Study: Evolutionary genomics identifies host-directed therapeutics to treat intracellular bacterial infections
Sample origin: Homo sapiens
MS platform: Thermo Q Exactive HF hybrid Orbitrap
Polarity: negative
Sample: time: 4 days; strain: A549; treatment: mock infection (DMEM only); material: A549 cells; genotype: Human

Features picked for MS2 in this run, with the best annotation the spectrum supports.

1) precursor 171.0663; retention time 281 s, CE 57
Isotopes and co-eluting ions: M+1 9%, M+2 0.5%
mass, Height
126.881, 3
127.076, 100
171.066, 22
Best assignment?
C8H11O4-; most likely C8H12O4 as [M-H]-. No structure assigned. Confidence 0.99.
Peaks:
- 127.076 C7H11O2- (CO2 lost)
- 171.066 precursor

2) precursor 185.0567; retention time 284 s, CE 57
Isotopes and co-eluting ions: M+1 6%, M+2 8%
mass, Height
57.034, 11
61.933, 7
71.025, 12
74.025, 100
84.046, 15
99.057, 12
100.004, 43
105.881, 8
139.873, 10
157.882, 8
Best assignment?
Composition C7H9N2O4-; not identified further. Likely class: Carboxylic acids and derivatives. Possibly formed in the source. Confidence 1.00.
Peaks:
- 57.034 C3H5O-
- 71.025 C2H3N2O-
- 74.025 C2H4NO2-
- 84.046 C4H6NO-
- 99.057 C4H7N2O- (C3H2O3 lost)
- 100.004 C3H2NO3- (C4H7NO lost)

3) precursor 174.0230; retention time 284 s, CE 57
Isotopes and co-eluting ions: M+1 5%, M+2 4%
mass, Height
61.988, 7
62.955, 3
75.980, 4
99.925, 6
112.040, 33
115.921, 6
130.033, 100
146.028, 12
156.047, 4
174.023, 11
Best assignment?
Composition C6H8NO3S-; not identified further. Confidence 0.98.
Peaks:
- 112.040 C5H6NO2- (CH2OS lost)
- 130.033 C5H8NOS- (CO2 lost)
- 146.028 C5H8NO2S- (CO lost)
- 174.023 precursor

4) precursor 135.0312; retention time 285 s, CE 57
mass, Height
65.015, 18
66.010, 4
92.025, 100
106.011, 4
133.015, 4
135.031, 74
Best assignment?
Composition C5H3N4O-; not identified further. Confidence 1.00.
Peaks:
- 65.015 C3HN2- (C2H2N2O lost)
- 92.025 C4H2N3- (HNCO lost)
- 135.031 precursor

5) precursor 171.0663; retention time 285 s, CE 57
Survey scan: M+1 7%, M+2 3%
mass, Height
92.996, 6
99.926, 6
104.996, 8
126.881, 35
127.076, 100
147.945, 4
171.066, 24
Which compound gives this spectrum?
C8H11O4-; most likely C8H12O4 as [M-H]-. No structure assigned. Confidence 0.99.
Possible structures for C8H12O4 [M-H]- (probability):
- 1,4-Cyclohexanedicarboxylic acid, O=C(O)C1CCC(C(=O)O)CC1, p=30%
- 1,3-Cyclohexanedicarboxylic acid, O=C(O)C1CCCC(C(=O)O)C1, p=6%
- cyclohexane-1,1-dicarboxylic acid, O=C(O)C1(C(=O)O)CCCCC1, p=5%
- 1,2-Cyclohexanedicarboxylic acid, O=C(O)C1CCCCC1C(=O)O, p=4%
- none of these, p=55%
Peaks:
- 127.076 C7H11O2- (CO2 lost)
- 171.066 precursor

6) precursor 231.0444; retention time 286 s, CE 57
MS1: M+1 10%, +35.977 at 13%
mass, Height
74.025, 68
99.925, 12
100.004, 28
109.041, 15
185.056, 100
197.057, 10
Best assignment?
C8H11N2O4S-; most likely C8H12N2O4S as [M-H]-. No structure assigned. Likely class: Carboxylic acids and derivatives. Confidence 0.98.
Possible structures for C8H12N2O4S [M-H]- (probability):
- 2-[(3-acetyl-1,3-thiazolidine-4-carbonyl)amino]acetic acid, CC(=O)N1CSCC1C(=O)NCC(=O)O, p=34%
- none of these, p=66%
Peaks:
- 74.025 C2H4NO2-
- 100.004 C3H2NO3-
- 109.041 C5H5N2O-
- 185.056 C7H9N2O4- (CH2S lost)
- 197.057 C8H9N2O4- (H2S lost)

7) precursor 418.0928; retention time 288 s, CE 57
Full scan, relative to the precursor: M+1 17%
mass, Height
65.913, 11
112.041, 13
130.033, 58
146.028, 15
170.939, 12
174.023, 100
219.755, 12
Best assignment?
No annotation.

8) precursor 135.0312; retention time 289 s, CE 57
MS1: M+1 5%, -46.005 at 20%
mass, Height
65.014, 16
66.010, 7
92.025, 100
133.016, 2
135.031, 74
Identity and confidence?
Composition C5H3N4O-; not identified further. Likely class: Imidazopyrimidines. Confidence 1.00.
Peaks:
- 65.014 C3HN2- (C2H2N2O lost)
- 92.025 C4H2N3- (HNCO lost)
- 135.031 precursor

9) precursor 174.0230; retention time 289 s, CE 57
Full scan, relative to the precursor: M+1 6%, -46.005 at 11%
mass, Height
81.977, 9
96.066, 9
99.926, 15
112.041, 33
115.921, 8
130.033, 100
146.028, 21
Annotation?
Composition C6H8NO3S-; not identified further. Likely class: Carboxylic acids and derivatives. Confidence 0.98.
Peaks:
- 112.041 C5H6NO2- (CH2OS lost)
- 130.033 C5H8NOS- (CO2 lost)
- 146.028 C5H8NO2S- (CO lost)

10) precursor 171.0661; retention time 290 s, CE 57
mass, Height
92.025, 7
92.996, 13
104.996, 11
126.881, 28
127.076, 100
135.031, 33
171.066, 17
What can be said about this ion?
C8H11O4-; most likely C8H12O4 as [M-H]-. No structure assigned. Confidence 0.96.
Possible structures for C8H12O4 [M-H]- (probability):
- 1,4-Cyclohexanedicarboxylic acid, O=C(O)C1CCC(C(=O)O)CC1, p=30%
- 1,3-Cyclohexanedicarboxylic acid, O=C(O)C1CCCC(C(=O)O)C1, p=6%
- cyclohexane-1,1-dicarboxylic acid, O=C(O)C1(C(=O)O)CCCCC1, p=5%
- 1,2-Cyclohexanedicarboxylic acid, O=C(O)C1CCCCC1C(=O)O, p=4%
- none of these, p=55%
Peaks:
- 127.076 C7H11O2- (CO2 lost)
- 171.066 precursor

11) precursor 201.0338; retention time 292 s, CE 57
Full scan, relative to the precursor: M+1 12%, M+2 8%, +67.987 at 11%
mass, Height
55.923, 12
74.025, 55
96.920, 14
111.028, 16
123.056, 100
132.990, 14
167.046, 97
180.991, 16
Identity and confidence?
Composition C7H9N2O3S-; not identified further. Confidence 0.94.
Peaks:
- 74.025 C2H4NO2-
- 111.028 C6H7S- (CH2N2O3 lost)
- 123.056 C6H7N2O- (CH2O2S lost)
- 167.046 C7H7N2O3- (H2S lost)

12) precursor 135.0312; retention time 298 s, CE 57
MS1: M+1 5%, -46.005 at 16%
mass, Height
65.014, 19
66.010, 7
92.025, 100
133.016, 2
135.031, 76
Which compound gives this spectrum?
Composition C5H3N4O-; not identified further. Likely class: Imidazopyrimidines. Confidence 1.00.
Peaks:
- 65.014 C3HN2- (C2H2N2O lost)
- 92.025 C4H2N3- (HNCO lost)
- 135.031 precursor

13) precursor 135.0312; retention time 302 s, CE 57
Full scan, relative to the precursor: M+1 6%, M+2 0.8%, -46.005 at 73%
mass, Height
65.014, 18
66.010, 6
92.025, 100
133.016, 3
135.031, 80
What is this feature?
Composition C5H3N4O-; not identified further. Likely class: Imidazopyrimidines. Confidence 1.00.
Peaks:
- 65.014 C3HN2- (C2H2N2O lost)
- 92.025 C4H2N3- (HNCO lost)
- 135.031 precursor

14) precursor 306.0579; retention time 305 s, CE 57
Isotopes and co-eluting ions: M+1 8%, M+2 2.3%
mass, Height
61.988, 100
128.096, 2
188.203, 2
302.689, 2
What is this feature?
Precursor ion composition C9H12N3O9-; no structure assigned.

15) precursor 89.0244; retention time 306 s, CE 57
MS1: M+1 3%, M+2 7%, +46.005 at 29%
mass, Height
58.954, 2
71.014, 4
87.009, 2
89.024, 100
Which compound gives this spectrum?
C3H5O3-; most likely C3H6O3 as [M-H]-. No structure assigned. Confidence 0.97.
Possible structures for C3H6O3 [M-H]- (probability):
- Lactic acid, CC(O)C(=O)O, p=14%
- Dihydroxyacetone, O=C(CO)CO, p=12%
- none of these, p=74%
Peaks:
- 71.014 C3H3O2- (H2O lost)
- 89.024 precursor

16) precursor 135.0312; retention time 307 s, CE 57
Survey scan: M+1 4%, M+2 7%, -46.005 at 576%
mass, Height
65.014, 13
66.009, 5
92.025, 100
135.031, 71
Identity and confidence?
Composition C5H3N4O-; not identified further. Likely class: Imidazopyrimidines. Confidence 1.00.
Peaks:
- 65.014 C3HN2- (C2H2N2O lost)
- 92.025 C4H2N3- (HNCO lost)
- 135.031 precursor

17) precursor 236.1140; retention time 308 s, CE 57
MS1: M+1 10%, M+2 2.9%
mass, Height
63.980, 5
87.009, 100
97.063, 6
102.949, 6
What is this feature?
Composition C9H18NO6-; not identified further. Confidence 0.94.
Peaks:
- 87.009 C3H3O3-

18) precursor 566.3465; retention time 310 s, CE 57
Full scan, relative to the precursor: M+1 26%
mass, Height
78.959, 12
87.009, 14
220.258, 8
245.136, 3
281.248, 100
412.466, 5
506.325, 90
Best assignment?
LPC 18:1, C26H52NO7P, [M+HCOO]-; lysophosphatidylcholine by its class-specific fragments.
Peaks:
- 78.959 O3P-
- 87.009 C3H3O3-
- 281.248 C18H33O2-
- 506.325 C25H49NO7P- (C2H4O2 lost)
